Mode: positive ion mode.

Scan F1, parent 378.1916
259.0966; 9 = C15H15O4+ (C5H13NO2 lost),
301.1432; 14 = C18H21O4+ (C2H7NO2 lost),
343.1545; 37 = C20H23O5+ (H2O + NH3 lost),
344.1575; 5,
361.1648; 100 = C20H25O6+ (NH3 lost),
362.1672; 10
Assignment: Ion C20H28NO6+, likely [M+NH4]+ of C20H24O6; structure open. (p = 0.96). Retention time: 5.0 min.

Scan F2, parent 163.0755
73.0288; 4 = C3H5O2+ (C7H6 lost),
105.0337; 100 = C7H5O+ (C3H6O lost),
116.0708; 18,
123.9558; 5,
163.0756; 35 = precursor
Assignment: Composition C10H11O2+; not identified further. (p = 1.00). Retention time: 5.0 min.
Candidates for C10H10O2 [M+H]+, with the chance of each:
  Benzoylacetone, CC(=O)CC(=O)c1ccccc1 (30%)
  Allyl benzoate, C=CCOC(=O)c1ccccc1 (10%)
  other (60%)

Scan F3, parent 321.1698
85.0650; 6 = C5H9O+,
95.0494; 14 = C6H7O+,
127.0758; 14 = C7H11O2+ (C11H14O3 lost),
155.0706; 25 = C8H11O3+ (C10H14O2 lost),
193.0864; 9 = C11H13O3+ (C7H12O2 lost),
203.1076; 13 = C13H15O2+ (C5H10O3 lost),
229.0860; 8,
247.0963; 21 = C14H15O4+ (C4H10O lost),
289.1436; 100 = C17H21O4+ (CH4O lost),
290.1471; 9
Assignment: Ion C18H25O5+, likely [M+H]+ of C18H24O5; structure open. (p = 0.96). Retention time: 5.0 min.

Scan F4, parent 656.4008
87.0442; 15 = C4H7O2+,
89.0599; 100 = C4H9O2+,
105.0702; 79 = C8H9+,
121.0650; 86 = C8H9O+,
131.0859; 10 = C10H11+,
133.0863; 48 = C6H13O3+,
147.0802; 14 = C10H11O+,
149.0962; 7 = C10H13O+,
165.0915; 8 = C10H13O2+,
269.1539; 8 = C18H21O2+
Assignment: Ion C34H58NO11+, likely [M+NH4]+ of C34H54O11; structure open. (p = 0.96). Retention time: 5.1 min.
Candidates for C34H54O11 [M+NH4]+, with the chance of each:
  CC(c1ccccc1)c1ccc(OCCOCCOCCOCCOCCOCCOCCOCCOCCOCCO)cc1 (in silico) (8%)
  CC(c1ccccc1)c1ccccc1OCCOCCOCCOCCOCCOCCOCCOCCOCCOCCO (in silico) (3%)
  other (89%)

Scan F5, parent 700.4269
87.0442; 18 = C4H7O2+,
89.0598; 100 = C4H9O2+,
105.0701; 74 = C8H9+,
121.0650; 80 = C8H9O+,
131.0858; 11 = C10H11+,
133.0864; 46 = C6H13O3+,
147.0807; 17 = C10H11O+,
149.0962; 7 = C10H13O+,
165.0913; 8 = C10H13O2+,
269.1539; 7 = C18H21O2+
Assignment: Ion C36H62NO12+, likely [M+NH4]+ of C36H58O12; structure open. (p = 0.95). Retention time: 5.1 min.

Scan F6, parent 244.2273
69.0704; 38 = C5H9+ (C9H21NO2 lost),
95.0857; 35 = C7H11+ (C7H19NO2 lost),
109.1015; 41 = C8H13+ (C6H17NO2 lost),
121.1015; 43 = C9H13+ (C5H17NO2 lost),
123.1172; 91 = C9H15+ (C5H15NO2 lost),
135.1171; 43,
149.1326; 33 = C11H17+ (C3H13NO2 lost),
151.1484; 81 = C11H19+ (C3H11NO2 lost),
191.1798; 100 = C14H23+ (2 H2O + NH3 lost),
227.2011; 37 = C14H27O2+ (NH3 lost)
Assignment: Composition C14H30NO2+; not identified further. (p = 1.00). Retention time: 5.2 min.

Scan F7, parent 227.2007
57.0705; 37 = C4H9+ (C10H18O2 lost),
69.0703; 68 = C5H9+ (C9H18O2 lost),
95.0856; 77 = C7H11+ (C7H16O2 lost),
107.0856; 39 = C8H11+ (C6H16O2 lost),
109.1015; 60 = C8H13+ (C6H14O2 lost),
121.1015; 51 = C9H13+ (C5H14O2 lost),
123.1171; 100 = C9H15+ (C5H12O2 lost),
135.1172; 43,
151.1485; 80 = C11H19+ (C3H8O2 lost),
191.1798; 39 = C14H23+ (2 H2O lost)
Assignment: Composition C14H27O2+; not identified further. (p = 1.00). Retention time: 5.2 min.

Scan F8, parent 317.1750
95.0856; 5 = C7H11+,
97.0650; 4 = C6H9O+,
101.0598; 3 = C5H9O2+,
109.1014; 4 = C8H13+,
229.1227; 4 = C15H17O2+ (C4H8O2 lost),
257.1165; 3,
271.1696; 4 = C18H23O2+ (CH2O2 lost),
275.1283; 15 = C16H19O4+ (C3H6 lost),
276.1315; 6,
317.1751; 100 = precursor
Assignment: Ion C19H25O4+, likely [M+H]+ of C19H24O4; structure open. (p = 0.95). Retention time: 5.2 min.

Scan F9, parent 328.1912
111.0805; 2 = C7H11O+,
164.1075; 7 = C10H14NO+ (C10H12O2 lost),
217.0871; 3 = C13H13O3+ (C7H13N lost),
285.1716; 2,
287.1271; 2,
300.1626; 3,
300.1963; 47 = C19H26NO2+ (CO lost),
301.2001; 4,
328.1913; 100 = precursor
Assignment: Composition C20H26NO3+; not identified further. (p = 1.00). Retention time: 5.3 min.

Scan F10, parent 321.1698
191.1069; 9 = C12H15O2+ (C6H10O3 lost),
205.0863; 63 = C12H13O3+ (C6H12O2 lost),
206.0895; 5,
219.1018; 31 = C13H15O3+ (C5H10O2 lost),
233.1537; 19 = C15H21O2+ (C3H4O3 lost),
261.1489; 100 = C16H21O3+ (C2H4O2 lost),
262.1523; 10,
275.1646; 4 = C17H23O3+ (CH2O2 lost),
289.1443; 8 = C17H21O4+ (CH4O lost)
Assignment: Ion C18H25O5+, likely [M+H]+ of C18H24O5; structure open. (p = 0.91). Retention time: 5.4 min.

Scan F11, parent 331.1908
113.0599; 46 = C6H9O2+,
149.0600; 100 = C9H9O2+ (C11H18O2 lost),
177.0914; 19 = C11H13O2+ (C9H14O2 lost),
193.0866; 6 = C11H13O3+ (C9H14O lost),
203.0703; 5 = C12H11O3+ (C8H16O lost),
217.1227; 11 = C14H17O2+ (C6H10O2 lost),
219.1379; 7 = C14H19O2+ (C6H8O2 lost),
245.1172; 10 = C15H17O3+ (C5H10O lost),
261.1483; 6 = C16H21O3+ (C4H6O lost)
Assignment: Composition C20H27O4+; not identified further. (p = 1.00). Retention time: 5.4 min.

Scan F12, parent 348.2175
113.0599; 100 = C6H9O2+,
177.0917; 40 = C11H13O2+ (C9H17NO2 lost),
193.0864; 11 = C11H13O3+ (C9H17NO lost),
203.0709; 11 = C12H11O3+ (C8H19NO lost),
217.1221; 14 = C14H17O2+ (C6H13NO2 lost),
219.1381; 47 = C14H19O2+ (C6H11NO2 lost),
245.1180; 41 = C15H17O3+ (C5H13NO lost),
261.1483; 31 = C16H21O3+ (C4H9NO lost),
289.1798; 19 = C18H25O3+ (C2H5NO lost),
331.1886; 22
Assignment: Ion C20H30NO4+, likely [M+NH4]+ of C20H26O4; structure open. (p = 0.97). Retention time: 5.4 min.

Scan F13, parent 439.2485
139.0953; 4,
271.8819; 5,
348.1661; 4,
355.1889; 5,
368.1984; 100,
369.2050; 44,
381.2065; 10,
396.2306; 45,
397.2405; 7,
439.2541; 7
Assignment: Unassigned. Retention time: 5.4 min.

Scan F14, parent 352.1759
67.0546; 33 = C5H7+,
85.0650; 55 = C5H9O+,
95.0494; 83 = C6H7O+,
97.0649; 14 = C6H9O+,
123.0808; 11 = C8H11O+,
127.0757; 75 = C7H11O2+,
155.0706; 100 = C8H11O3+ (C10H15NO3 lost),
179.0708; 68 = C10H11O3+ (C8H15NO3 lost),
233.1173; 13 = C14H17O3+ (C4H9NO3 lost),
275.1282; 13 = C16H19O4+ (C2H7NO2 lost)
Assignment: Ion C18H26NO6+, likely [M+NH4]+ of C18H22O6; structure open. (p = 0.96). Retention time: 5.5 min.

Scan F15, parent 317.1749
69.0703; 5 = C5H9+,
95.0855; 4 = C7H11+,
97.0650; 10 = C6H9O+,
99.0441; 9 = C5H7O2+,
101.0598; 5 = C5H9O2+,
107.9674; 4,
115.0759; 6 = C6H11O2+,
177.0916; 6 = C11H13O2+ (C8H12O2 lost),
259.1694; 6 = C17H23O2+ (C2H2O2 lost),
317.1751; 100 = precursor
Assignment: Best ion formula, uncertain: C19H25O4+. (p = 0.86). Retention time: 5.6 min.
Candidates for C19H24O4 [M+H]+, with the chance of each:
  CC12CCC(=O)C=C1C(=O)CC1C2CCC2(C)C(=O)CCC12O (19%)
  other (81%)

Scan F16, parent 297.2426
69.0702; 23 = C5H9+,
95.0858; 36 = C7H11+,
109.1014; 100 = C8H13+ (C10H20O3 lost),
121.1015; 21 = C9H13+ (C9H20O3 lost),
123.1170; 30 = C9H15+ (C9H18O3 lost),
137.0964; 48 = C9H13O+ (C9H20O2 lost),
139.1122; 26 = C9H15O+ (C9H18O2 lost),
149.1328; 50 = C11H17+ (C7H16O3 lost),
203.1802; 20 = C15H23+ (C3H10O3 lost),
279.2322; 51 = C18H31O2+ (H2O lost)
Assignment: Composition C18H33O3+; not identified further. (p = 1.00). Retention time: 5.7 min.

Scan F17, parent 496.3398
86.0966; 14 = C5H12N+,
104.1071; 77 = C5H14NO+,
184.0737; 100 = C5H15NO4P+
Assignment: [M+H]+ of LPC 16:0, C24H50NO7P (rule-based lipid annotation). Retention time: 5.7 min.

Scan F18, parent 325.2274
176.1073; 63 = C11H14NO+ (C10H15N lost),
177.1109; 4,
281.1650; 11 = C18H21N2O+ (C3H8 lost),
296.1890; 10 = C19H24N2O+•,
325.2277; 100 = precursor
Assignment: Composition C21H29N2O+; not identified further. Likely class: Benzene and substituted derivatives. (p = 1.00). Retention time: 5.9 min.

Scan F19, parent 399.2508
55.0548; 46 = C4H7+,
57.0704; 100 = C4H9+,
83.0858; 44 = C6H11+,
98.9842; 16 = H4O4P+,
101.0964; 54 = C6H13O+,
125.0005; 9 = C2H6O4P+,
143.0107; 22 = C2H8O5P+,
199.0735; 68 = C6H16O5P+,
208.1927; 7,
394.2953; 8
Assignment: [M+H]+, C18H39O7P, CCCCOCCOP(=O)(OCCOCCCC)OCCOCCCC, Tri(butoxyethyl)phosphate [level 2]. Retention time: 6.0 min.

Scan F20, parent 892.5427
87.0443; 13 = C4H7O2+,
89.0598; 71,
105.0701; 100 = C8H9+,
106.0735; 4,
121.0651; 9 = C8H9O+,
131.0860; 9 = C10H11+,
133.0863; 32,
147.0807; 10 = C10H11O+,
225.1277; 26 = C16H17O+
Assignment: Ion C48H78NO14+, likely [M+NH4]+ of C48H74O14; structure open. (p = 0.95). Retention time: 6.0 min.
Candidates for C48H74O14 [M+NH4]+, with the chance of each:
  CC(c1ccccc1)c1ccc(OCCOCCOCCOCCOCCOCCOCCOCCOCCOCCOCCOCCOCCO)c(C(C)c2ccccc2)c1 (30%)
  other (70%)

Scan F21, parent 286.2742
69.0702; 51 = C5H9+,
83.0858; 29 = C6H11+,
95.0857; 27 = C7H11+ (C10H25NO2 lost),
109.1014; 100 = C8H13+ (C9H23NO2 lost),
111.1170; 27 = C8H15+ (C9H21NO2 lost),
123.1171; 80 = C9H15+ (C8H21NO2 lost),
127.1120; 33 = C8H15O+ (C9H21NO lost),
137.1328; 50 = C10H17+ (C7H19NO2 lost),
149.1327; 30 = C11H17+ (C6H19NO2 lost),
191.1800; 33 = C14H23+ (C3H13NO2 lost)
Assignment: Ion C17H36NO2+, likely [M+NH4]+ of C17H32O2; structure open. (p = 0.97). Retention time: 6.0 min.

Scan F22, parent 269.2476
69.0703; 66 = C5H9+,
81.0701; 24 = C6H9+ (C11H24O2 lost),
83.0857; 33 = C6H11+ (C11H22O2 lost),
95.0856; 36 = C7H11+ (C10H22O2 lost),
109.1014; 100 = C8H13+ (C9H20O2 lost),
123.1171; 68 = C9H15+ (C8H18O2 lost),
127.1123; 25 = C8H15O+ (C9H18O lost),
137.1329; 39 = C10H17+ (C7H16O2 lost),
149.1328; 27,
191.1802; 23 = C14H23+ (C3H10O2 lost)
Assignment: Ion C17H33O2+, likely [M+H]+ of C17H32O2; structure open. (p = 0.86). Retention time: 6.0 min.
Candidates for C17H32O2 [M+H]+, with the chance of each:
  CC(O)CC1C(C)(O)CCC2C(C)(C)CCCC21C (16%)
  other (84%)

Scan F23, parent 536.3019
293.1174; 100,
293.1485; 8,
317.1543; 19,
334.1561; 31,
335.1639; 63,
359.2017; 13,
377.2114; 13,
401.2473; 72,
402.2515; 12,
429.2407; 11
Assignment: No confident match or formula. Retention time: 6.1 min.

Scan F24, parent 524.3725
86.0966; 12 = C5H12N+,
104.1072; 79 = C5H14NO+,
184.0738; 100 = C5H15NO4P+
Assignment: LPC 18:0, C26H54NO7P, [M+H]+; lysophosphatidylcholine by its class-specific fragments. Retention time: 6.3 min.

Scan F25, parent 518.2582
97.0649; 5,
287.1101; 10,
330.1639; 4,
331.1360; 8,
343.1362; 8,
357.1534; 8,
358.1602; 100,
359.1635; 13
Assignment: No annotation. Retention time: 6.4 min.

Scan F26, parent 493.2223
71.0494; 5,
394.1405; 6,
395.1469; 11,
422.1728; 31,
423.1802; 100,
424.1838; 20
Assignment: No annotation. Retention time: 6.5 min.

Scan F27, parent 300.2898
57.0704; 5 = C4H9+,
62.0605; 100 = C2H8NO+,
71.0859; 7 = C5H11+,
95.0856; 7 = C7H11+,
107.9670; 7,
109.1013; 4 = C8H13+ (C10H25NO2 lost),
283.2630; 12 = C18H35O2+ (NH3 lost)
Assignment: C18H37NO2, seen as [M+H]+. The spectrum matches Palmitoylethanolamide, CCCCCCCCCCCCCCCC(=O)NCCO (MSI level 2). Branching and double-bond position are not determined by this spectrum. Retention time: 6.6 min.

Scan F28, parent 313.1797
121.0649; 23 = C8H9O+ (C12H16O2 lost),
135.0809; 25 = C9H11O+ (C11H14O2 lost),
137.0965; 15 = C9H13O+ (C11H12O2 lost),
147.0808; 19 = C10H11O+ (C10H14O2 lost),
149.0963; 100 = C10H13O+ (C10H12O2 lost),
163.0752; 21 = C10H11O2+ (C10H14O lost),
165.0912; 17 = C10H13O2+ (C10H12O lost),
197.0602; 57 = C13H9O2+ (C7H16O lost),
211.0760; 16 = C14H11O2+ (C6H14O lost),
215.0710; 46 = C13H11O3+ (C7H14 lost)
Assignment: Ion C20H25O3+, likely [M+H]+ of C20H24O3; structure open. (p = 0.91). Retention time: 6.7 min.

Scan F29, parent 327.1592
107.9670; 5,
284.1408; 7 = C18H20O3+•,
299.1279; 45 = C18H19O4+ (C2H4 lost),
299.1641; 12 = C19H23O3+ (CO lost),
300.1313; 21,
309.1487; 14 = C20H21O3+ (H2O lost),
310.1525; 5,
312.1357; 15 = C19H20O4+•,
313.1408; 6,
327.1594; 100 = precursor
Assignment: Ion C20H23O4+, likely [M+H]+ of C20H22O4; structure open. (p = 0.95). Retention time: 6.7 min.

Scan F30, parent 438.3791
89.0599; 100,
90.0632; 7,
133.0863; 68,
134.0898; 8,
151.0970; 4 = C6H15O4+,
177.1125; 8,
239.1491; 16 = C10H23O6+ (C13H29N lost),
240.1531; 4
Assignment: Ion C23H52NO6+, likely [M+NH4]+ of C23H48O6; structure open. Likely class: Organooxygen compounds. (p = 0.90). Retention time: 6.8 min.
Candidates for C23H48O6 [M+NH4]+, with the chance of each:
  2-[2-[2-[2-(2-tridecoxyethoxy)ethoxy]ethoxy]ethoxy]ethanol, CCCCCCCCCCCCCOCCOCCOCCOCCOCCO (13%)
  CCCCCCCCCCCC(C)OCCOCCOCCOCCOCCO (in silico) (8%)
  CCCCCCCC(CCCCC)OCCOCCOCCOCCOCCO (3%)
  other (76%)

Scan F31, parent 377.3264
89.0599; 100,
97.0649; 7 = C6H9O+,
99.0443; 4 = C5H7O2+,
107.0705; 6 = C4H11O3+,
133.0862; 48,
151.0971; 12 = C6H15O4+,
177.1122; 8,
195.1233; 20 = C8H19O5+ (C13H26 lost)
Assignment: Ion C21H45O5+, likely [M+H]+ of C21H44O5; structure open. Likely class: Organooxygen compounds. (p = 0.99). Retention time: 6.8 min.
Candidates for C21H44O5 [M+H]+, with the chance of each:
  2-[2-[2-(2-tridecoxyethoxy)ethoxy]ethoxy]ethanol, CCCCCCCCCCCCCOCCOCCOCCOCCO (42%)
  other (58%)

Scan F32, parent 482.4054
89.0598; 100,
133.0862; 71,
177.1122; 12,
283.1756; 7 = C12H27O7+ (C13H29N lost)
Assignment: Ion C25H56NO7+, likely [M+NH4]+ of C25H52O7; structure open. (p = 0.92). Retention time: 6.8 min.
Candidates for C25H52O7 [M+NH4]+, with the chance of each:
  CCCCCCCCCCCCCOCCOCCOCCOCCOCCOCCO (28%)
  CCCCCCCCCCCC(C)OCCOCCOCCOCCOCCOCCO (in silico) (6%)
  other (66%)

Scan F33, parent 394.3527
57.0704; 5 = C4H9+,
71.0859; 4 = C5H11+,
89.0598; 100,
107.0704; 7 = C4H11O3+,
133.0862; 56,
151.0972; 10 = C6H15O4+,
177.1123; 8,
195.1233; 50 = C8H19O5+ (C13H29N lost)
Assignment: Ion C21H48NO5+, likely [M+NH4]+ of C21H44O5; structure open. (p = 0.97). Retention time: 6.8 min.
Candidates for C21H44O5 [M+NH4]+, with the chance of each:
  2-[2-[2-(2-tridecoxyethoxy)ethoxy]ethoxy]ethanol, CCCCCCCCCCCCCOCCOCCOCCOCCO (13%)
  2-[2-[2-(2-tridecan-7-yloxyethoxy)ethoxy]ethoxy]ethanol, CCCCCCC(CCCCCC)OCCOCCOCCOCCO (6%)
  CCCCCCCCCCCC(C)OCCOCCOCCOCCO (in silico) (4%)
  other (77%)

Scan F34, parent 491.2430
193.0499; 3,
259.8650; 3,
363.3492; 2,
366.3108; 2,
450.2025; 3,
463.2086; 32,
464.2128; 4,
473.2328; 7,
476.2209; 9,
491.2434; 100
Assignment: No annotation. Retention time: 6.9 min.

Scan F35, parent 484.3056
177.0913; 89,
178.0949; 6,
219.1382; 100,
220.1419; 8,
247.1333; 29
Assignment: No annotation. Retention time: 7.0 min.

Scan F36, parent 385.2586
109.0651; 71 = C7H9O+,
110.0683; 9,
137.0601; 11 = C8H9O2+,
153.0549; 13 = C8H9O3+,
155.0706; 5 = C8H11O3+,
171.0656; 6 = C8H11O4+,
181.0499; 100 = C9H9O4+,
182.0534; 18
Assignment: Ion C21H37O6+, likely [M+H]+ of C21H36O6; structure open. (p = 0.97). Retention time: 7.0 min.
Candidates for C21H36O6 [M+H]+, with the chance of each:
  tributyl cyclohexane-1,2,3-tricarboxylate, CCCCOC(=O)C1CCCC(C(=O)OCCCC)C1C(=O)OCCCC (22%)
  tributyl cyclohexane-1,2,4-tricarboxylate, CCCCOC(=O)C1CCC(C(=O)OCCCC)C(C(=O)OCCCC)C1 (15%)
  tris(2-methylpropyl) cyclohexane-1,2,3-tricarboxylate, CC(C)COC(=O)C1CCCC(C(=O)OCC(C)C)C1C(=O)OCC(C)C (9%)
  tributyl cyclohexane-1,3,5-tricarboxylate, CCCCOC(=O)C1CC(C(=O)OCCCC)CC(C(=O)OCCCC)C1 (6%)
  tris(2-methylpropyl) cyclohexane-1,2,4-tricarboxylate, CC(C)COC(=O)C1CCC(C(=O)OCC(C)C)C(C(=O)OCC(C)C)C1 (6%)
  other (42%)

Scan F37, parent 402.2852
109.0650; 39 = C7H9O+,
137.0601; 8 = C8H9O2+,
153.0551; 6 = C8H9O3+,
181.0499; 100 = C9H9O4+,
182.0533; 16,
199.0607; 7 = C9H11O5+
Assignment: Ion C21H40NO6+, likely [M+NH4]+ of C21H36O6; structure open. (p = 0.97). Retention time: 7.1 min.
Candidates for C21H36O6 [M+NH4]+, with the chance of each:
  tributyl cyclohexane-1,2,4-tricarboxylate, CCCCOC(=O)C1CCC(C(=O)OCCCC)C(C(=O)OCCCC)C1 (22%)
  tributyl cyclohexane-1,2,3-tricarboxylate, CCCCOC(=O)C1CCCC(C(=O)OCCCC)C1C(=O)OCCCC (13%)
  tributyl cyclohexane-1,3,5-tricarboxylate, CCCCOC(=O)C1CC(C(=O)OCCCC)CC(C(=O)OCCCC)C1 (11%)
  tris(2-methylpropyl) cyclohexane-1,2,3-tricarboxylate, CC(C)COC(=O)C1CCCC(C(=O)OCC(C)C)C1C(=O)OCC(C)C (9%)
  tris(2-methylpropyl) cyclohexane-1,3,5-tricarboxylate, CC(C)COC(=O)C1CC(C(=O)OCC(C)C)CC(C(=O)OCC(C)C)C1 (7%)
  other (38%)

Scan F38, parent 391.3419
71.0859; 6 = C5H11+,
89.0599; 100,
97.0649; 10 = C6H9O+,
99.0439; 7 = C5H7O2+,
113.0601; 6 = C6H9O2+,
123.0807; 7 = C8H11O+,
133.0863; 39,
149.0236; 55,
151.0967; 9 = C6H15O4+,
195.1234; 21 = C8H19O5+ (C14H28 lost)
Assignment: Ion C22H47O5+, likely [M+H]+ of C22H46O5; structure open. (p = 0.97). Retention time: 7.1 min.
Candidates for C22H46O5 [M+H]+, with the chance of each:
  2-[2-[2-(2-tetradecoxyethoxy)ethoxy]ethoxy]ethanol, CCCCCCCCCCCCCCOCCOCCOCCOCCO (49%)
  other (51%)

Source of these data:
Species: Homo sapiens
MS platform: Q Exactive
Preparation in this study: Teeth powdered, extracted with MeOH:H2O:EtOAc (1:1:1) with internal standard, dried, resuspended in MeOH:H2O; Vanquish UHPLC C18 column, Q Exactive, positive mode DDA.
Material: tooth crown (enamel and dentin)
Treatment: peroxymonosulfate bleaching
Method: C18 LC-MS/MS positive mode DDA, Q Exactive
Data set: phase 3 300 human teeth samples
Repository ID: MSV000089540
